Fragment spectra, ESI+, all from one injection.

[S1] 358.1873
309.134: 1.000 "C16H21O6+"; 323.150: 0.975 "C17H23O6+"; 291.124: 0.738 "C16H19O5+"; 263.129: 0.715 "C15H19O4+"; 245.118: 0.526 "C15H17O3+"; 231.102: 0.524 "C14H15O3+"; 249.113: 0.494 "C14H17O4+"; 189.091: 0.466 "C12H13O2+"; 203.107: 0.454; 281.137: 0.452; 341.160: 0.421 "C17H25O7+"; 217.122: 0.398 "C14H17O2+"; 295.155: 0.393 "C16H23O5+"; 175.076: 0.380 "C11H11O2+"; 309.098: 0.380; 281.103: 0.370 "C14H17O6+"; 235.097: 0.367; 221.117: 0.365 "C13H17O3+"; 249.076: 0.345; 273.113: 0.329 "C16H17O4+"; 305.139: 0.312 "C17H21O5+"; 235.133: 0.303 "C14H19O3+"; 277.142: 0.298; 161.096: 0.296 "C11H13O+"; 323.186: 0.286; 323.113: 0.282; 133.102: 0.280 "C10H13+"; 263.093: 0.279 "C14H15O5+"; 207.102: 0.263 "C12H15O3+"; 217.086: 0.245; 291.159: 0.244; 205.086: 0.241; 165.092: 0.238 "C10H13O2+"; 277.108: 0.235 "C15H17O5+"; 267.124: 0.231 "C14H19O5+"; 259.096: 0.230
Annotation: C17H28NO7+; most likely C17H24O7 as [M+NH4]+. No structure assigned. Likely class: Prenol lipids. (p = 0.99). It comes off at 255 s.

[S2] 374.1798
279.123: 1.000 "C15H19O5+"; 325.129: 0.947 "C16H21O7+"; 307.118: 0.894 "C16H19O6+"; 307.155: 0.891; 247.096: 0.833; 265.108: 0.814 "C14H17O5+"; 339.145: 0.812 "C17H23O7+"; 229.122: 0.803 "C15H17O2+"; 219.102: 0.664; 233.118: 0.644 "C14H17O3+"; 251.128: 0.606 "C14H19O4+"; 205.086: 0.577 "C12H13O3+"; 297.134: 0.563 "C15H21O6+"; 275.125: 0.473; 325.092: 0.452; 187.112: 0.444 "C13H15O+"; 205.122: 0.438 "C13H17O2+"; 261.149: 0.433 "C16H21O3+"; 173.096: 0.429 "C12H13O+"; 191.107: 0.428 "C12H15O2+"; 275.092: 0.416 "C15H15O5+"; 289.144: 0.414; 201.091: 0.408 "C13H13O2+"; 293.102: 0.407 "C15H17O6+"; 177.091: 0.405 "C11H13O2+"; 167.070: 0.403 "C9H11O3+"; 237.112: 0.402; 261.113: 0.397 "C15H17O4+"; 249.148: 0.380; 321.171: 0.366; 311.150: 0.362 "C16H23O6+"; 147.081: 0.357 "C10H11O+"; 149.060: 0.351 "C9H9O2+"; 181.085: 0.350; 247.132: 0.348; 183.117: 0.342 "C14H15+"
Annotation: C17H28NO8+; most likely C17H24O8 as [M+NH4]+. No structure assigned. (p = 0.98). It comes off at 254 s.

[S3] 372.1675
323.113: 1.000 "C16H19O7+"; 305.139: 0.902; 323.150: 0.824; 337.165: 0.813; 295.118: 0.694 "C15H19O6+"; 277.144: 0.655 "C16H21O4+"; 245.118: 0.617 "C15H17O3+"; 259.134: 0.574 "C16H19O3+"; 263.127: 0.570; 235.096: 0.554 "C13H15O4+"; 277.108: 0.547 "C15H17O5+"; 305.103: 0.542 "C16H17O6+"; 263.092: 0.530 "C14H15O5+"; 337.129: 0.502 "C17H21O7+"; 217.086: 0.479; 249.113: 0.476 "C14H17O4+"; 217.122: 0.475; 355.138: 0.439; 291.123: 0.435 "C16H19O5+"; 231.138: 0.429 "C15H19O2+"; 231.102: 0.427 "C14H15O3+"; 355.177: 0.421; 189.092: 0.393 "C12H13O2+"; 309.134: 0.378 "C16H21O6+"; 235.133: 0.377; 291.159: 0.376; 203.107: 0.373 "C13H15O2+"; 175.075: 0.365 "C11H11O2+"; 291.087: 0.365 "C15H15O6+"; 295.155: 0.350 "C16H23O5+"; 287.129: 0.349; 245.081: 0.336 "C14H13O4+"; 175.113: 0.321 "C12H15O+"; 133.102: 0.319 "C10H13+"; 161.097: 0.316 "C11H13O+"; 203.071: 0.312 "C12H11O3+"
Annotation: C17H26NO8+; most likely C17H22O8 as [M+NH4]+. No structure assigned. (p = 1.00). It comes off at 260 s.

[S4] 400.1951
365.160: 1.000 "C19H25O7+"; 351.145: 0.994 "C18H23O7+"; 333.134: 0.953 "C18H21O6+"; 305.139: 0.929 "C17H21O5+"; 273.113: 0.772 "C16H17O4+"; 291.123: 0.664 "C16H19O5+"; 245.117: 0.619; 287.129: 0.605 "C17H19O4+"; 323.149: 0.583 "C17H23O6+"; 337.165: 0.549 "C18H25O6+"; 231.102: 0.534; 351.107: 0.529; 263.129: 0.466 "C15H19O4+"; 365.198: 0.447; 319.155: 0.443 "C18H23O5+"; 203.107: 0.438 "C13H15O2+"; 319.118: 0.428 "C17H19O6+"; 217.122: 0.421 "C14H17O2+"; 227.108: 0.411; 383.173: 0.408 "C19H27O8+"; 245.081: 0.407; 259.133: 0.405 "C16H19O3+"; 277.143: 0.403; 291.087: 0.398; 161.096: 0.383 "C11H13O+"; 217.087: 0.380 "C13H13O3+"; 259.097: 0.365; 323.114: 0.363 "C16H19O7+"; 173.097: 0.362 "C12H13O+"; 199.112: 0.360 "C14H15O+"; 315.123: 0.359 "C18H19O5+"; 189.092: 0.357 "C12H13O2+"; 347.187: 0.350; 159.117: 0.328 "C12H15+"; 231.138: 0.327; 347.148: 0.326
Annotation: C19H30NO8+; most likely C19H26O8 as [M+NH4]+. No structure assigned. (p = 0.96). It comes off at 259 s.

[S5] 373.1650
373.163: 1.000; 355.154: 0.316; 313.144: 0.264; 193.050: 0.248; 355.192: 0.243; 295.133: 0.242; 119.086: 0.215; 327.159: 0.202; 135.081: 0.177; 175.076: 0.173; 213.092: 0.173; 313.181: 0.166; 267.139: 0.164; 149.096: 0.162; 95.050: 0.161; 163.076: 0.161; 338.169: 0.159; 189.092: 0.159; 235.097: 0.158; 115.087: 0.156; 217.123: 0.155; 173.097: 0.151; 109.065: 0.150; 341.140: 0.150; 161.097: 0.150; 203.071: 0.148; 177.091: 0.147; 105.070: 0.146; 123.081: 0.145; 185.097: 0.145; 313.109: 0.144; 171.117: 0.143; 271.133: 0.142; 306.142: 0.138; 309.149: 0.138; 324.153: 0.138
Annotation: Unassigned. It comes off at 259 s.

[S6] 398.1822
99.045: 1.000 "C5H7O2+"; 363.181: 0.624; 363.144: 0.535 "C19H23O7+"; 89.060: 0.499 "C4H9O2+"; 381.153: 0.458; 303.123: 0.438 "C17H19O5+"; 349.129: 0.380 "C18H21O7+"; 345.170: 0.369; 331.118: 0.332 "C18H19O6+"; 335.149: 0.311 "C18H23O6+"; 133.086: 0.299 "C6H13O3+"; 321.134: 0.294 "C17H21O6+"; 317.175: 0.273; 331.155: 0.256; 285.149: 0.252 "C18H21O3+"; 243.102: 0.238; 275.128: 0.236 "C16H19O4+"; 285.113: 0.234 "C17H17O4+"; 229.122: 0.217 "C15H17O2+"; 303.160: 0.213 "C18H23O4+"; 243.138: 0.208; 289.144: 0.208 "C17H21O4+"; 317.139: 0.203 "C18H21O5+"; 261.113: 0.198 "C15H17O4+"; 257.153: 0.195; 257.118: 0.190 "C16H17O3+"; 381.199: 0.190; 289.107: 0.188 "C16H17O5+"; 215.107: 0.180 "C14H15O2+"; 349.166: 0.177; 173.096: 0.171 "C12H13O+"; 345.133: 0.163; 271.133: 0.162 "C17H19O3+"; 271.100: 0.157; 201.091: 0.153 "C13H13O2+"; 335.185: 0.152
Annotation: C19H28NO8+; most likely C19H24O8 as [M+NH4]+. No structure assigned. (p = 0.97). It comes off at 248 s.

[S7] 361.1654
361.165: 1.000 "C20H25O6+ (precursor)"; 301.144: 0.351 "C18H21O4+"; 283.134: 0.338 "C18H19O3+"; 241.122: 0.312 "C16H17O2+"; 329.140: 0.300 "C19H21O5+"; 343.155: 0.292 "C20H23O5+"; 343.191: 0.289; 227.107: 0.247 "C15H15O2+"; 255.139: 0.240 "C17H19O2+"; 269.118: 0.231 "C17H17O3+"; 315.160: 0.216 "C19H23O4+"; 287.128: 0.181 "C17H19O4+"; 173.097: 0.179 "C12H13O+"; 133.101: 0.179 "C10H13+"; 199.112: 0.177 "C14H15O+"; 255.102: 0.176 "C16H15O3+"; 283.098: 0.170 "C17H15O4+"; 301.108: 0.166 "C17H17O5+"; 237.129: 0.162 "C17H17O+"; 159.117: 0.161 "C12H15+"; 213.093: 0.159 "C14H13O2+"; 177.091: 0.153 "C11H13O2+"; 343.118: 0.153; 185.133: 0.151 "C14H17+"; 161.096: 0.150 "C11H13O+"; 213.128: 0.148 "C15H17O+"; 297.150: 0.147 "C19H21O3+"; 119.086: 0.146 "C9H11+"; 135.081: 0.145 "C9H11O+"; 197.133: 0.145 "C15H17+"; 157.101: 0.144 "C12H13+"; 325.143: 0.144 "C20H21O4+"; 195.118: 0.142 "C15H15+"; 189.090: 0.142; 185.097: 0.134 "C13H13O+"; 197.097: 0.134 "C14H13O+"
Annotation: Ion formula C20H25O6+; adduct and structure open. (p = 1.00). It comes off at 264 s.

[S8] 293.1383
293.139: 1.000 "C16H21O5+ (precursor)"; 233.117: 0.759 "C14H17O3+"; 215.107: 0.677 "C14H15O2+"; 173.096: 0.598 "C12H13O+"; 187.112: 0.568 "C13H15O+"; 261.113: 0.512 "C15H17O4+"; 233.081: 0.485 "C13H13O4+"; 275.129: 0.426 "C16H19O4+"; 247.133: 0.398 "C15H19O3+"; 219.101: 0.396; 201.091: 0.357 "C13H13O2+"; 145.101: 0.356 "C11H13+"; 159.117: 0.342 "C12H15+"; 159.081: 0.340 "C11H11O+"; 261.076: 0.317; 229.123: 0.315 "C15H17O2+"; 191.107: 0.311 "C12H15O2+"; 191.071: 0.284 "C11H11O3+"; 205.123: 0.280 "C13H17O2+"; 215.071: 0.275 "C13H11O3+"; 187.075: 0.269 "C12H11O2+"; 119.086: 0.253 "C9H11+"; 177.091: 0.252 "C11H13O2+"; 275.168: 0.235; 247.096: 0.226; 205.087: 0.224 "C12H13O3+"; 243.102: 0.223 "C15H15O3+"; 173.060: 0.223 "C11H9O2+"; 163.075: 0.220 "C10H11O2+"; 161.096: 0.219 "C11H13O+"; 131.086: 0.215 "C10H11+"; 219.066: 0.210 "C12H11O4+"; 105.070: 0.200 "C8H9+"; 107.086: 0.199 "C8H11+"; 275.093: 0.198; 173.133: 0.196 "C13H17+"
Annotation: Ion formula C16H21O5+; adduct and structure open. (p = 1.00). It comes off at 250 s.

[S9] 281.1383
221.117: 1.000 "C13H17O3+"; 203.107: 0.993 "C13H15O2+"; 281.140: 0.860 "C15H21O5+ (precursor)"; 263.129: 0.829 "C15H19O4+"; 249.113: 0.803 "C14H17O4+"; 235.133: 0.741 "C14H19O3+"; 175.112: 0.707 "C12H15O+"; 161.096: 0.694 "C11H13O+"; 189.091: 0.554 "C12H13O2+"; 221.082: 0.542 "C12H13O4+"; 133.101: 0.524 "C10H13+"; 119.086: 0.450 "C9H11+"; 147.081: 0.447 "C10H11O+"; 175.076: 0.416 "C11H11O2+"; 231.138: 0.411; 231.103: 0.397 "C14H15O3+"; 161.060: 0.387 "C10H9O2+"; 105.070: 0.367 "C8H9+"; 207.101: 0.364 "C12H15O3+"; 217.122: 0.362 "C14H17O2+"; 193.086: 0.351 "C11H13O3+"; 203.143: 0.350 "C14H19O+"; 189.128: 0.344 "C13H17O+"; 263.165: 0.336; 179.106: 0.330 "C11H15O2+"; 157.101: 0.329 "C12H13+"; 135.080: 0.326 "C9H11O+"; 147.117: 0.318 "C11H15+"; 203.071: 0.316 "C12H11O3+"; 249.076: 0.302; 193.123: 0.293 "C12H17O2+"; 207.065: 0.276 "C11H11O4+"; 109.065: 0.271 "C7H9O+"; 177.091: 0.266 "C11H13O2+"; 165.091: 0.261 "C10H13O2+"; 189.055: 0.261
Annotation: Ion formula C15H21O5+; adduct and structure open. (p = 1.00). It comes off at 252 s.

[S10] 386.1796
351.144: 1.000 "C18H23O7+"; 337.129: 0.960 "C17H21O7+"; 291.123: 0.908 "C16H19O5+"; 319.118: 0.685 "C17H19O6+"; 231.102: 0.628; 259.097: 0.609 "C15H15O4+"; 351.181: 0.521; 323.150: 0.513 "C17H23O6+"; 277.108: 0.488 "C15H17O5+"; 273.113: 0.466 "C16H17O4+"; 309.134: 0.432 "C16H21O6+"; 369.154: 0.430 "C18H25O8+"; 263.129: 0.415 "C15H19O4+"; 249.112: 0.413 "C14H17O4+"; 189.091: 0.381 "C12H13O2+"; 245.117: 0.369 "C15H17O3+"; 319.154: 0.362; 291.159: 0.338 "C17H23O4+"; 203.107: 0.334 "C13H15O2+"; 217.086: 0.326; 333.171: 0.317; 305.103: 0.315 "C16H17O6+"; 305.138: 0.306 "C17H21O5+"; 161.096: 0.304 "C11H13O+"; 333.133: 0.300 "C18H21O6+"; 217.122: 0.291; 277.144: 0.288 "C16H21O4+"; 213.091: 0.275; 187.112: 0.275 "C13H15O+"; 273.149: 0.260 "C17H21O3+"; 301.108: 0.260 "C17H17O5+"; 337.092: 0.250; 259.133: 0.247 "C16H19O3+"; 215.108: 0.244; 337.166: 0.241; 291.087: 0.237 "C15H15O6+"
Annotation: C18H28NO8+; most likely C18H24O8 as [M+NH4]+. No structure assigned. (p = 0.96). It comes off at 249 s.

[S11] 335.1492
335.148: 1.000 "C18H23O6+ (precursor)"; 317.139: 0.475 "C18H21O5+"; 257.117: 0.416; 275.129: 0.397 "C16H19O4+"; 229.122: 0.350 "C15H17O2+"; 289.144: 0.334 "C17H21O4+"; 317.176: 0.333; 215.106: 0.331; 303.125: 0.298 "C17H19O5+"; 187.112: 0.281 "C13H15O+"; 243.101: 0.258; 173.096: 0.250 "C12H13O+"; 275.093: 0.235 "C15H15O5+"; 243.138: 0.230 "C16H19O2+"; 229.086: 0.217 "C14H13O3+"; 271.134: 0.215 "C17H19O3+"; 257.154: 0.210 "C17H21O2+"; 303.088: 0.204; 201.092: 0.198 "C13H13O2+"; 211.112: 0.195 "C15H15O+"; 145.101: 0.191 "C11H13+"; 233.117: 0.191 "C14H17O3+"; 257.081: 0.190; 299.165: 0.187; 285.113: 0.187 "C17H17O4+"; 215.070: 0.186 "C13H11O3+"; 271.168: 0.182; 243.065: 0.179; 247.134: 0.178 "C15H19O3+"; 157.101: 0.173 "C12H13+"; 159.081: 0.167 "C11H11O+"; 261.112: 0.165 "C15H17O4+"; 201.128: 0.163 "C14H17O+"; 161.096: 0.158 "C11H13O+"; 171.117: 0.157 "C13H15+"; 95.086: 0.156 "C7H11+"
Annotation: Ion formula C18H23O6+; adduct and structure open. (p = 0.99). It comes off at 247 s.

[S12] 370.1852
335.149: 1.000 "C18H23O6+"; 321.134: 0.777 "C17H21O6+"; 275.129: 0.729 "C16H19O4+"; 353.160: 0.643 "C18H25O7+"; 303.123: 0.608 "C17H19O5+"; 307.155: 0.511 "C17H23O5+"; 215.107: 0.497; 335.186: 0.490; 317.139: 0.482 "C18H21O5+"; 293.139: 0.478 "C16H21O5+"; 317.176: 0.421; 261.113: 0.416 "C15H17O4+"; 289.144: 0.400 "C17H21O4+"; 257.117: 0.381 "C16H17O3+"; 293.103: 0.333 "C15H17O6+"; 321.097: 0.331; 247.134: 0.324 "C15H19O3+"; 233.117: 0.322; 243.102: 0.318 "C15H15O3+"; 233.081: 0.310; 229.123: 0.293 "C15H17O2+"; 173.096: 0.285 "C12H13O+"; 187.112: 0.275 "C13H15O+"; 219.102: 0.266 "C13H15O3+"; 303.160: 0.263; 247.096: 0.261; 243.138: 0.260 "C16H19O2+"; 261.075: 0.260; 279.123: 0.254 "C15H19O5+"; 353.123: 0.244; 275.092: 0.241 "C15H15O5+"; 203.107: 0.232 "C13H15O2+"; 289.180: 0.231; 289.107: 0.224 "C16H17O5+"; 201.128: 0.223 "C14H17O+"; 201.092: 0.221 "C13H13O2+"
Annotation: C18H28NO7+; most likely C18H24O7 as [M+NH4]+. No structure assigned. (p = 0.98). It comes off at 252 s.

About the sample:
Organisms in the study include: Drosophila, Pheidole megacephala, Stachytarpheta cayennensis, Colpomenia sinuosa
Instrument: Q Exactive
This injection: latitude and longitude as deposited: 21.63 N, 158.05 W; extract: methanol (100%); method: C18 reverse phase, positive mode, Q Exactive; material: seawater dissolved organic matter
Dataset: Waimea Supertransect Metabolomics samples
